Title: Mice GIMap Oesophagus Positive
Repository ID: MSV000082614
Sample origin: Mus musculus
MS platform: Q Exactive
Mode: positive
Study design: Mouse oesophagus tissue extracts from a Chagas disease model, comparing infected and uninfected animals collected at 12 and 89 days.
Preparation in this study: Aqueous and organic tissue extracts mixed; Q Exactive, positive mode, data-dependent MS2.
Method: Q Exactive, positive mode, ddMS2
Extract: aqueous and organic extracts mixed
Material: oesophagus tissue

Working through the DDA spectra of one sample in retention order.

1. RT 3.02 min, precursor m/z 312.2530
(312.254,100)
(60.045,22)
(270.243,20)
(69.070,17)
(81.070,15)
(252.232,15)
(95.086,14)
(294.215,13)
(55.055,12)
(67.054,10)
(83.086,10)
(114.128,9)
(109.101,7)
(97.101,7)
Best ion formula, uncertain: C18H34NO3+.

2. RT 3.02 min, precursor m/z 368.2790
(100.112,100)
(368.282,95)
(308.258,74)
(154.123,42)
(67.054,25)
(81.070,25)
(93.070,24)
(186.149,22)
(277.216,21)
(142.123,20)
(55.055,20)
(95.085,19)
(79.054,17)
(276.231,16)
No confident match or formula.

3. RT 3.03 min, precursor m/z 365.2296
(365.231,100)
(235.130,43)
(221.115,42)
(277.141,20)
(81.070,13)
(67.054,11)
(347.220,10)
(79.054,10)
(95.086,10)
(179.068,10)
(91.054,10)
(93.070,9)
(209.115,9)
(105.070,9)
C19H34NaO5+; most likely C19H34O5 as [M+Na]+. No structure assigned.

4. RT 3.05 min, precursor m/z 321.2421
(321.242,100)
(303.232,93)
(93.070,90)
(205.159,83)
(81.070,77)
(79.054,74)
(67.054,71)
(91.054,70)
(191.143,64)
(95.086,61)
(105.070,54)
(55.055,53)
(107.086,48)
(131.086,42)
The ion is C20H33O3+.

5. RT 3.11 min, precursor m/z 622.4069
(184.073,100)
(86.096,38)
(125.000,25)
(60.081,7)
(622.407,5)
Fragments: 184.073 C5H15NO4P+, 125.000 C2H6O4P+, 86.096 C5H12N+, 60.081 C3H10N+. C31H61NO9P+; most likely C31H61NO9P as [M]+. No structure assigned. Class: Glycerophospholipids.

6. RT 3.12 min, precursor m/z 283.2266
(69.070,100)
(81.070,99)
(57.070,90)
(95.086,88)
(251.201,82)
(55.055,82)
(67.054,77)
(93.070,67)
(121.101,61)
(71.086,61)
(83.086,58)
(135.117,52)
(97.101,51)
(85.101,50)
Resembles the [M+H]+ spectrum of FA 14:1 (m/z 227.2006); the precursor differs by +C3H4O. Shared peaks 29, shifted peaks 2. Formula C17H30O3, [M+H]+. The formula is firmer than the structure.

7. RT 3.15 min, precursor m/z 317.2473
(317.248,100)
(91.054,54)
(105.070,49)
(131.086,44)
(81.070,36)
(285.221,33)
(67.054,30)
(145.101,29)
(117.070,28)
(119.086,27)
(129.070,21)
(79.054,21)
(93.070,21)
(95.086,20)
The ion is C21H33O2+.

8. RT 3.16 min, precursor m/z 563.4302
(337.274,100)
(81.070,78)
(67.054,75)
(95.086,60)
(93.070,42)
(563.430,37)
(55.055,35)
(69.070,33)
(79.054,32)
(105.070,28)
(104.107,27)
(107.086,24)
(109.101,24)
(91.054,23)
Formula only (level 4): ion C34H59O6+; adduct uncertain.

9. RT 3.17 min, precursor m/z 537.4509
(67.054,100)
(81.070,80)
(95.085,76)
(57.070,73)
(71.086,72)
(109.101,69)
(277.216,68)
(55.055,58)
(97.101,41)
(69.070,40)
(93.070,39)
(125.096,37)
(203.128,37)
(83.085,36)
The ion is best explained as C33H61O5+.

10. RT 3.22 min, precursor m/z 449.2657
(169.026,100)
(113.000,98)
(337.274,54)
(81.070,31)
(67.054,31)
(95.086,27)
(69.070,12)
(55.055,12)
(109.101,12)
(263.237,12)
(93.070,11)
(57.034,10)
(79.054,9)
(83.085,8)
C22H42O7P+; most likely C22H41O7P as [M+H]+. No structure assigned. Class: Glycerophospholipids.
Possible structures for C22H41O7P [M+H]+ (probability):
- CCCCCC=CCC=CCCCCCCCC(=O)OCC(O)COP(=O)(O)OC 44%
- CCCCCC=CCC=CCCCCCCCC(=O)OC(CO)COP(=O)(O)OC (in silico) 5%
- not listed 51%

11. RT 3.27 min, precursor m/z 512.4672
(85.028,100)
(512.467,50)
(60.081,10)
Fragment formulas: 85.028 C4H5O2+, 60.081 C3H10N+. CAR 24:0, C31H61NO4, [M+H]+; acylcarnitine by its class-specific fragments.

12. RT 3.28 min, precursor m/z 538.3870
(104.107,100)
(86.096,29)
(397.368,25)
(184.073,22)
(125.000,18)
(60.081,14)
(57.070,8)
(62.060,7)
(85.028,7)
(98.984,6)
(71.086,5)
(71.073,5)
The ion is C27H57NO7P+. Class: Glycerophospholipids.
